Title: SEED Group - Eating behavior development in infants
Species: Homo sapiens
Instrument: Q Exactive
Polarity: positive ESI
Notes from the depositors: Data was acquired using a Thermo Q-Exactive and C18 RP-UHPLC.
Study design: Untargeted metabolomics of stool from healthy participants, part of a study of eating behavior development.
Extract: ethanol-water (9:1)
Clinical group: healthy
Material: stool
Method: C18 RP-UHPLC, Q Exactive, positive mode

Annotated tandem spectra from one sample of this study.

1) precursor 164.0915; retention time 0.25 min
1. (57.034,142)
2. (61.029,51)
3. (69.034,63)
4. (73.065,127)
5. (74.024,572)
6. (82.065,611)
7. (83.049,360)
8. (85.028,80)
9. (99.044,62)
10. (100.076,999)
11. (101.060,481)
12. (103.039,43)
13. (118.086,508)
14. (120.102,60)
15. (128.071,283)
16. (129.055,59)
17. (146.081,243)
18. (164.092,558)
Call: C6H14NO4+; most likely C6H13NO4 as [M+H]+. No structure assigned. (p = 0.99).
Fragment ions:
57.034: C3H5O+
61.029: C2H5O2+
69.034: C4H5O+
73.065: C4H9O+
74.024: C2H4NO2+
82.065: C5H8N+
83.049: C5H7O+
85.028: C4H5O2+
99.044: C5H7O2+
100.076: C5H10NO+
101.060: C5H9O2+
103.039: C4H7O3+
118.086: C5H12NO2+
120.102: C5H14NO2+
128.071: C6H10NO2+
129.055: C6H9O3+
146.081: C6H12NO3+
164.092: precursor

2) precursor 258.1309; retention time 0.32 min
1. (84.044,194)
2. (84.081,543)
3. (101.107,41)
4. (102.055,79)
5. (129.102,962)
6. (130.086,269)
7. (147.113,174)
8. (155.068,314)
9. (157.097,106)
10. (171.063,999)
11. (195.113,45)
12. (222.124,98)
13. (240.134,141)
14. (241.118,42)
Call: Ion formula C10H21NNaO5+; adduct and structure open. This ion alone may not settle the call. (p = 0.94).
Fragment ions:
84.044: C4H6NO+
84.081: C5H10N+
102.055: C4H8NO2+
130.086: C6H12NO2+
155.068: C6H12NaO3+
171.063: C6H12NaO4+

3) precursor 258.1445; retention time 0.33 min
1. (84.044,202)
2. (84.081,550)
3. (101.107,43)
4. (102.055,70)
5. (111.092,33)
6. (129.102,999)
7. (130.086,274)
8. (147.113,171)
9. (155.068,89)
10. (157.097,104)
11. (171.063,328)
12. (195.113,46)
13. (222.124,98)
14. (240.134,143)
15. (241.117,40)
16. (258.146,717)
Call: Ion formula C11H20N3O4+; adduct and structure open. Class: Carboxylic acids and derivatives. (p = 1.00).
Fragment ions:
84.044: C4H6NO+
84.081: C5H10N+
101.107: C5H13N2+
102.055: C4H8NO2+
129.102: C6H13N2O+
130.086: C6H12NO2+
147.113: C6H15N2O2+
157.097: C7H13N2O2+
195.113: C10H15N2O2+
222.124: C11H16N3O2+
240.134: C11H18N3O3+
241.117: C11H17N2O4+
258.146: precursor

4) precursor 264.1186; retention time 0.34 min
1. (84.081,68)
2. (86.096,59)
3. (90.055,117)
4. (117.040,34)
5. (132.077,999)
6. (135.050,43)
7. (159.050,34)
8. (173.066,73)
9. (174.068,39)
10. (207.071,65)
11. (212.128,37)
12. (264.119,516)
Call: Ion formula C9H18N3O6+; adduct and structure open. This ion alone may not settle the call. (p = 0.96).
Fragment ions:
84.081: C5H10N+
86.096: C5H12N+
90.055: C3H8NO2+
132.077: C4H10N3O2+
264.119: precursor

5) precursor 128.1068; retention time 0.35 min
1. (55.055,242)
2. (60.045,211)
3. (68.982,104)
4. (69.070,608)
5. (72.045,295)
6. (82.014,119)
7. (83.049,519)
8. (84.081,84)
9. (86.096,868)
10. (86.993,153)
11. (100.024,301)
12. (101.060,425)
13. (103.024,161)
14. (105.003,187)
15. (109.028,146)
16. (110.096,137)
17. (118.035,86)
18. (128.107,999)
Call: Ion formula C7H14NO+; adduct and structure open. (p = 0.99).
Fragment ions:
55.055: C4H7+
60.045: C2H6NO+
69.070: C5H9+
72.045: C3H6NO+
83.049: C5H7O+
84.081: C5H10N+
86.096: C5H12N+
110.096: C7H12N+
128.107: precursor

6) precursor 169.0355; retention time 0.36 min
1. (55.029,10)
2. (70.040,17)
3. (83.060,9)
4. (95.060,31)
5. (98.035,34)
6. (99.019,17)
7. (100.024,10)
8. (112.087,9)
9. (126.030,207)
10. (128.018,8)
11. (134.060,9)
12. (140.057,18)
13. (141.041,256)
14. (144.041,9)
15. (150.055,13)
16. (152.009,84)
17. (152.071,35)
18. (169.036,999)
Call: Level 3: C5H4N4O3 | [M+H]+ | Uric acid or isomer | O=c1[nH]c(=O)c2[nH]c(=O)[nH]c2[nH]1.
Fragment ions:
98.035: C3H4N3O+
99.019: C3H3N2O2+
126.030: C4H4N3O2+
141.041: C4H5N4O2+
169.036: precursor

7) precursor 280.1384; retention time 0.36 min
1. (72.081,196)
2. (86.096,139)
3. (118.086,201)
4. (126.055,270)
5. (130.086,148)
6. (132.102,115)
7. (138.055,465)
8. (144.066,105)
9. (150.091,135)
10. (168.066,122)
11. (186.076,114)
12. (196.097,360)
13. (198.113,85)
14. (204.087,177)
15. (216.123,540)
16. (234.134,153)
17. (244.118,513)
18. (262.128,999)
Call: C11H22NO7+; most likely C11H21NO7 as [M+H]+. No structure assigned. (p = 0.95).
Fragment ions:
72.081: C4H10N+
86.096: C5H12N+
118.086: C5H12NO2+
126.055: C6H8NO2+
130.086: C6H12NO2+
132.102: C6H14NO2+
138.055: C7H8NO2+
144.066: C6H10NO3+
150.091: C9H12NO+
168.066: C8H10NO3+
186.076: C8H12NO4+
196.097: C10H14NO3+
198.113: C10H16NO3+
204.087: C8H14NO5+
216.123: C10H18NO4+
234.134: C10H20NO5+
244.118: C11H18NO5+
262.128: C11H20NO6+
Structure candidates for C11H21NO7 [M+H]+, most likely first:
N-(1-Deoxy-1-fructosyl)valine, CC(C)C(NCC1(O)OC(CO)C(O)C1O)C(=O)O 15%
CC(C)C(NCC(=O)C(O)C(O)C(O)CO)C(=O)O 8%
N-(1-deoxy-fructopyranos-1-yl)-valine betaine, CC(C)C(NCC1(O)OCC(O)C(O)C1O)C(=O)O 7%
something else 70%

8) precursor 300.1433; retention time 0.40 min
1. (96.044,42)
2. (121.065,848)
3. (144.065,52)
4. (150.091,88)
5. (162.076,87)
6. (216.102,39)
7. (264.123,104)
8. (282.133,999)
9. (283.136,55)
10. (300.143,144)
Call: C14H22NO6+; most likely C14H21NO6 as [M+H]+. No structure assigned. (p = 1.00).
Fragment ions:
96.044: C5H6NO+
121.065: C8H9O+
144.065: C6H10NO3+
150.091: C9H12NO+
162.076: C6H12NO4+
264.123: C14H18NO4+
282.133: C14H20NO5+
300.143: precursor
Structure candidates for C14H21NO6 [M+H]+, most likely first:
Oc1ccc(CCNCC2(O)OCC(O)C(O)C2O)cc1 (in silico) 6%
OCC1OC(O)(CNCCc2ccc(O)cc2)C(O)C1O (in silico) 5%
something else 89%

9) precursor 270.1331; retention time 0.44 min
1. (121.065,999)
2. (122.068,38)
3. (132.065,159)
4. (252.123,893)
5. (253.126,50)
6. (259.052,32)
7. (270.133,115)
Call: C13H20NO5+; most likely C13H19NO5 as [M+H]+. No structure assigned. (p = 0.99).
Fragment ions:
121.065: C8H9O+
132.065: C5H10NO3+
252.123: C13H18NO4+
270.133: precursor

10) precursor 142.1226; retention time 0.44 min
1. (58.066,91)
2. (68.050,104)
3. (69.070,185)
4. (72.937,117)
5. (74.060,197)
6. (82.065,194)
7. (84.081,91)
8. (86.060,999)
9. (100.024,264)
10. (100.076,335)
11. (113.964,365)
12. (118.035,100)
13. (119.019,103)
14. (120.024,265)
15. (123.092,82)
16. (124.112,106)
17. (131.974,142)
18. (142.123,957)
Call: Ion formula C8H16NO+; adduct and structure open. (p = 0.98).
Fragment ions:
58.066: C3H8N+
68.050: C4H6N+
69.070: C5H9+
74.060: C3H8NO+
82.065: C5H8N+
84.081: C5H10N+
86.060: C4H8NO+
100.076: C5H10NO+
124.112: C8H14N+
142.123: precursor

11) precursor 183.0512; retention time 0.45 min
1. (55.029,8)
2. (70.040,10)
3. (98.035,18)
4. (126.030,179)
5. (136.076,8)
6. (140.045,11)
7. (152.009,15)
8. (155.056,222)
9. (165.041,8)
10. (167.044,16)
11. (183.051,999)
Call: [M+H]+, C6H6N4O3, Cn1c(=O)[nH]c2[nH]c(=O)[nH]c2c1=O, 1-methyluric acid [level 2] A positional isomer or stereoisomer could give the same spectrum.
Fragment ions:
98.035: C3H4N3O+
126.030: C4H4N3O2+
140.045: C5H6N3O2+
155.056: C5H7N4O2+
183.051: precursor

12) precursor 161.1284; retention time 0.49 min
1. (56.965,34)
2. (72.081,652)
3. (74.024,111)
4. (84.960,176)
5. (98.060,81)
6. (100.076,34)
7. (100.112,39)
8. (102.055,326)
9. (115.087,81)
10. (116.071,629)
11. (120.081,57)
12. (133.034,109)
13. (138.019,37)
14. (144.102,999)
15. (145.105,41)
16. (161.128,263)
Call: Ion formula C7H17N2O2+; adduct and structure open. (p = 1.00).
Fragment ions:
72.081: C4H10N+
74.024: C2H4NO2+
98.060: C5H8NO+
102.055: C4H8NO2+
115.087: C5H11N2O+
116.071: C5H10NO2+
144.102: C7H14NO2+
161.128: precursor

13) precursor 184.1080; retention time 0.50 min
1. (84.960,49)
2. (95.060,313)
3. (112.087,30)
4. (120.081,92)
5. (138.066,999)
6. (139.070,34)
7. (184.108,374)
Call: C8H14N3O2+; most likely C8H13N3O2 as [M+H]+. No structure assigned. (p = 0.96).
Fragment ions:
95.060: C5H7N2+
138.066: C6H8N3O+
184.108: precursor

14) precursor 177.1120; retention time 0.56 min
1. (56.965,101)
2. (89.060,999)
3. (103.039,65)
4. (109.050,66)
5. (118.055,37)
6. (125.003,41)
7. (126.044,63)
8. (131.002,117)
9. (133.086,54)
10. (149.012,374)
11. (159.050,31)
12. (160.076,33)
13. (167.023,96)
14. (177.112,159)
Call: Ion formula C8H17O4+; adduct and structure open. (p = 0.98).
Fragment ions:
89.060: C4H9O2+
103.039: C4H7O3+
109.050: C3H9O4+
177.112: precursor

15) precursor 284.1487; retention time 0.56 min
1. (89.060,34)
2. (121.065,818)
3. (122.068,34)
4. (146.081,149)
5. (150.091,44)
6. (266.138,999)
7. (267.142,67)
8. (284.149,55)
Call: C14H22NO5+; most likely C14H21NO5 as [M+H]+. No structure assigned. (p = 0.91).
Fragment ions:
121.065: C8H9O+
146.081: C6H12NO3+
150.091: C9H12NO+
266.138: C14H20NO4+
284.149: precursor

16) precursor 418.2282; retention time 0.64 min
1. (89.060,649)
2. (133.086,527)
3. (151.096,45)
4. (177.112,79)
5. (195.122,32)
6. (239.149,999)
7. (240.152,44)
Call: C16H36NO11+; most likely C16H32O11 as [M+NH4]+. No structure assigned. Class: Organooxygen compounds. (p = 1.00).
Fragment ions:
89.060: C4H9O2+
151.096: C6H15O4+
177.112: C8H17O4+
239.149: C10H23O6+
Structure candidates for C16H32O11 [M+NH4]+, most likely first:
OCCOCCOCCOCCOCCOC1OC(CO)C(O)C(O)C1O (in silico) 20%
something else 80%

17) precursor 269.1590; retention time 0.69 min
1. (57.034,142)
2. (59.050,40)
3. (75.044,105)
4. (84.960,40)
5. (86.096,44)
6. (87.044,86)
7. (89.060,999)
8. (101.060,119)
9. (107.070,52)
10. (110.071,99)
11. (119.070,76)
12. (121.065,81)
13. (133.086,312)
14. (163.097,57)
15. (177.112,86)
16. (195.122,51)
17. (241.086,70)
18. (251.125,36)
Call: C11H25O7+; most likely C11H24O7 as [M+H]+. No structure assigned. (p = 0.95).
Fragment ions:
57.034: C3H5O+
59.050: C3H7O+
75.044: C3H7O2+
87.044: C4H7O2+
89.060: C4H9O2+
101.060: C5H9O2+
107.070: C4H11O3+
119.070: C5H11O3+
121.065: C8H9O+
163.097: C7H15O4+
177.112: C8H17O4+
195.122: C8H19O5+
Structure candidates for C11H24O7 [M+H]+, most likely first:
OCCOCCOCCOCC(O)COCCO (in silico) 12%
OCCOCCOCCOCCOCC(O)CO 11%
something else 77%

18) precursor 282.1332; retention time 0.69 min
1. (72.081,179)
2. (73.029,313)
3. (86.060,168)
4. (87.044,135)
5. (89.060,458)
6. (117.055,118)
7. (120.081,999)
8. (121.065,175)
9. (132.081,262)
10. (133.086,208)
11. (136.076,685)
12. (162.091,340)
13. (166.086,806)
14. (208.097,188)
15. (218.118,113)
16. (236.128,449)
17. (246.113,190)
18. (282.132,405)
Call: C14H20NO5+; most likely C14H19NO5 as [M+H]+. No structure assigned. Class: Carboxylic acids and derivatives. (p = 0.85).
Fragment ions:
72.081: C4H10N+
73.029: C3H5O2+
86.060: C4H8NO+
87.044: C4H7O2+
89.060: C4H9O2+
117.055: C5H9O3+
120.081: C8H10N+
121.065: C8H9O+
132.081: C9H10N+
136.076: C8H10NO+
162.091: C10H12NO+
166.086: C9H12NO2+
208.097: C11H14NO3+
218.118: C13H16NO2+
236.128: C13H18NO3+
246.113: C14H16NO3+
282.132: precursor

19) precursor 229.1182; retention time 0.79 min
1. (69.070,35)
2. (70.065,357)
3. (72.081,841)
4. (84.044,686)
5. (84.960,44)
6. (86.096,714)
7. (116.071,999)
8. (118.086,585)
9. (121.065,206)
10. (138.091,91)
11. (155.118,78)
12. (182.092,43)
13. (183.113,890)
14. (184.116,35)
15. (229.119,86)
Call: C10H17N2O4+; most likely C10H16N2O4 as [M+H]+. No structure assigned. Class: Carboxylic acids and derivatives. (p = 0.89).
Fragment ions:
70.065: C4H8N+
72.081: C4H10N+
84.044: C4H6NO+
86.096: C5H12N+
116.071: C5H10NO2+
118.086: C5H12NO2+
121.065: C8H9O+
138.091: C8H12NO+
155.118: C8H15N2O+
183.113: C9H15N2O2+
229.119: precursor
Structure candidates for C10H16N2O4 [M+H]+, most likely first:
Pyroglutamylvaline, CC(C)C(NC(=O)C1CCC(=O)N1)C(=O)O 24%
Hydroxyprolyl-Proline, O=C(O)C1CCCN1C(=O)C1CC(O)CN1 3%
CC(C)C(N)C(=O)N1C(=O)CCC1C(=O)O 3%
something else 70%

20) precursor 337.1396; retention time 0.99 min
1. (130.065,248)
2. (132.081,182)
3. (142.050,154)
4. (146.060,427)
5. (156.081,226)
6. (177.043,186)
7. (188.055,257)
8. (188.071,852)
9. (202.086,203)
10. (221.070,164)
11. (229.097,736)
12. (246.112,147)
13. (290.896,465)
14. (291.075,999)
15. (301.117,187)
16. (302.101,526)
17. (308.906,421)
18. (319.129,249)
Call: C16H21N2O6+; most likely C16H20N2O6 as [M+H]+. No structure assigned. (p = 0.95).
Fragment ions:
130.065: C9H8N+
132.081: C9H10N+
142.050: C6H8NO3+
146.060: C9H8NO+
156.081: C11H10N+
188.055: C7H10NO5+
188.071: C11H10NO2+
202.086: C12H12NO2+
221.070: C14H9N2O+
229.097: C13H13N2O2+
246.112: C14H16NO3+
291.075: C14H13NO6+•
301.117: C16H17N2O4+
302.101: C16H16NO5+
319.129: C16H19N2O5+

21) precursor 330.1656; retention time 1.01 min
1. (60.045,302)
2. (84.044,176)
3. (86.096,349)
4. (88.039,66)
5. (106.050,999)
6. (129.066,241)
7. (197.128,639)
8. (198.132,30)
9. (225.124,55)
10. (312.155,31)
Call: Ion formula C14H24N3O6+; adduct and structure open. (p = 1.00).
Fragment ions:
60.045: C2H6NO+
84.044: C4H6NO+
86.096: C5H12N+
88.039: C3H6NO2+
106.050: C3H8NO3+
129.066: C5H9N2O2+
197.128: C10H17N2O2+
225.124: C11H17N2O3+
Structure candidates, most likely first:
Glu-Leu-Ser, CC(C)CC(NC(=O)C(N)CCC(=O)O)C(=O)NC(CO)C(=O)O as [M+H-H2O]+ 12%
CC(C)CC(NC(=O)C1CCC(=O)N1)C(=O)NC(CO)C(=O)O as [M+H]+ (in silico) 7%
Glu-Ile-Ser, CCC(C)C(NC(=O)C(N)CCC(=O)O)C(=O)NC(CO)C(=O)O as [M+H-H2O]+ 4%
something else 77%

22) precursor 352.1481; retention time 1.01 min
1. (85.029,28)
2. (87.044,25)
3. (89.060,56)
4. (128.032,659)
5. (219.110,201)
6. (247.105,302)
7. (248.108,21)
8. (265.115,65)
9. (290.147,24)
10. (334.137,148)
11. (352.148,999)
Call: C14H23N3NaO6+; most likely C14H23N3O6 as [M+Na]+. No structure assigned. (p = 0.98).
Fragment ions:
85.029: C4H5O2+
89.060: C4H9O2+
128.032: C3H7NNaO3+
219.110: C10H16N2NaO2+
247.105: C11H16N2NaO3+
265.115: C11H18N2NaO4+
334.137: C14H21N3NaO5+
352.148: precursor

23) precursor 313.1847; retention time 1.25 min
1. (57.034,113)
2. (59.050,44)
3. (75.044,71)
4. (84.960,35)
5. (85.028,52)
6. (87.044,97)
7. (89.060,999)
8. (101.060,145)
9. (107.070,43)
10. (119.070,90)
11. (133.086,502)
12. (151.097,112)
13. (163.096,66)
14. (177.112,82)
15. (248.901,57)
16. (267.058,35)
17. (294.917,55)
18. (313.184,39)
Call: C13H29O8+; most likely C13H28O8 as [M+H]+. No structure assigned. (p = 0.93).
Fragment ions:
57.034: C3H5O+
59.050: C3H7O+
75.044: C3H7O2+
85.028: C4H5O2+
87.044: C4H7O2+
89.060: C4H9O2+
101.060: C5H9O2+
107.070: C4H11O3+
119.070: C5H11O3+
151.097: C6H15O4+
163.096: C7H15O4+
177.112: C8H17O4+
313.184: precursor
Structure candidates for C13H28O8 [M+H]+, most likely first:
OCCOCCOCCOCC(O)COCCOCCO (in silico) 13%
OCCOCCOCCOCC(CO)OCCOCCO 8%
OCCOCCOCC(COCCO)OCCOCCO 4%
pentaerythritol ethoxylate (3/4 EO/OH), OCCOCC(COCCO)(COCCO)COCCO 3%
something else 72%

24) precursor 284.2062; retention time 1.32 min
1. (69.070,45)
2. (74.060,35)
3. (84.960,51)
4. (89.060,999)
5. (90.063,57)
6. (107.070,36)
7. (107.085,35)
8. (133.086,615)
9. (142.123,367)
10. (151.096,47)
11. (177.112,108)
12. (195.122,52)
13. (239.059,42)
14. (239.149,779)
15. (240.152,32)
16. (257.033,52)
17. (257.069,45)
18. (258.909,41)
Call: Ion formula C12H30NO6+; adduct and structure open. (p = 0.98).
Fragment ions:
69.070: C5H9+
89.060: C4H9O2+
151.096: C6H15O4+
195.122: C8H19O5+
239.149: C10H23O6+

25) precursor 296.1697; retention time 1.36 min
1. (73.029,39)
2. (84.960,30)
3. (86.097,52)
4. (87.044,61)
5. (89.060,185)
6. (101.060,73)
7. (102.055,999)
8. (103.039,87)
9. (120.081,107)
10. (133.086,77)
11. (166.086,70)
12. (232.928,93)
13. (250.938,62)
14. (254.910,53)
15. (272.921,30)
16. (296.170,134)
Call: C12H26NO7+; most likely C12H25NO7 as [M+H]+. No structure assigned. (p = 0.91).
Fragment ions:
86.097: C5H12N+
87.044: C4H7O2+
89.060: C4H9O2+
101.060: C5H9O2+
102.055: C4H8NO2+
103.039: C4H7O3+
120.081: C8H10N+
166.086: C9H12NO2+
296.170: precursor
Structure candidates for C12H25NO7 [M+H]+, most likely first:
NC(=O)COCCOCCOCCOCCOCCO 19%
NCC(=O)OCCOCCOCCOCCOCCO (in silico) 6%
something else 75%

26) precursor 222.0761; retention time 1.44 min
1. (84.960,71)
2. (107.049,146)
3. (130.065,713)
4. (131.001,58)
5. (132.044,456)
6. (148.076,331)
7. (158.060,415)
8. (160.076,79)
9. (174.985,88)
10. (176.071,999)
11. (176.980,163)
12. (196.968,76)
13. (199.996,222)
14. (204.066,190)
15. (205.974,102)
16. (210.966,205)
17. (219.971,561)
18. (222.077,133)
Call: C11H12NO4+; most likely C11H11NO4 as [M+H]+. No structure assigned. (p = 0.95).
Fragment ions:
107.049: C7H7O+
130.065: C9H8N+
132.044: C8H6NO+
148.076: C9H10NO+
158.060: C10H8NO+
160.076: C10H10NO+
176.071: C10H10NO2+
204.066: C11H10NO3+
222.077: precursor

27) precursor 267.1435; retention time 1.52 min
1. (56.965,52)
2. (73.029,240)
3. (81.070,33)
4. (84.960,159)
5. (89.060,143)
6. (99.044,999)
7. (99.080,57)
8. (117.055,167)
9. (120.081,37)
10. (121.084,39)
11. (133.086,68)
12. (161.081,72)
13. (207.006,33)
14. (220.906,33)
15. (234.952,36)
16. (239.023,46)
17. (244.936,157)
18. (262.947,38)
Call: C11H23O7+; most likely C11H22O7 as [M+H]+. No structure assigned. (p = 0.94).
Fragment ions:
73.029: C3H5O2+
89.060: C4H9O2+
99.044: C5H7O2+
99.080: C6H11O+
117.055: C5H9O3+
161.081: C7H13O4+
Structure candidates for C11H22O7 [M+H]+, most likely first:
O=C(O)CCOCCOCCOCCOCCO (in silico) 4%
O=C(CCO)OCCOCCOCCOCCO (in silico) 3%
O=C(CCOCCO)OCCOCCOCCO (in silico) 3%
something else 90%

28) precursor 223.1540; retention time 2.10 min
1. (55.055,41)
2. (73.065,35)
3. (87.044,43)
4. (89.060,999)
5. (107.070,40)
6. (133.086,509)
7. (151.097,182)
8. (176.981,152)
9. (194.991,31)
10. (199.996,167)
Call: C10H23O5+; most likely C10H22O5 as [M+H]+. No structure assigned. (p = 0.98).
Fragment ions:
55.055: C4H7+
87.044: C4H7O2+
89.060: C4H9O2+
107.070: C4H11O3+
151.097: C6H15O4+

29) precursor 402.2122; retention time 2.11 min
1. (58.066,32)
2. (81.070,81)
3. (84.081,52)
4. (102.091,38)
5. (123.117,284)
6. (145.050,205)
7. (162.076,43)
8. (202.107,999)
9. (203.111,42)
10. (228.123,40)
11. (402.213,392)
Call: C19H32NO8+; most likely C19H31NO8 as [M+H]+. No structure assigned. (p = 0.98).
Fragment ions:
81.070: C6H9+
84.081: C5H10N+
123.117: C9H15+
145.050: C6H9O4+
162.076: C6H12NO4+
202.107: C9H16NO4+
402.213: precursor
Structure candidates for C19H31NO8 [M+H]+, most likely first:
CC1(C)CC(OC(=O)CCC(=O)O)CC(C)(C)N1CCOC(=O)CCC(=O)O (in silico) 22%
something else 78%
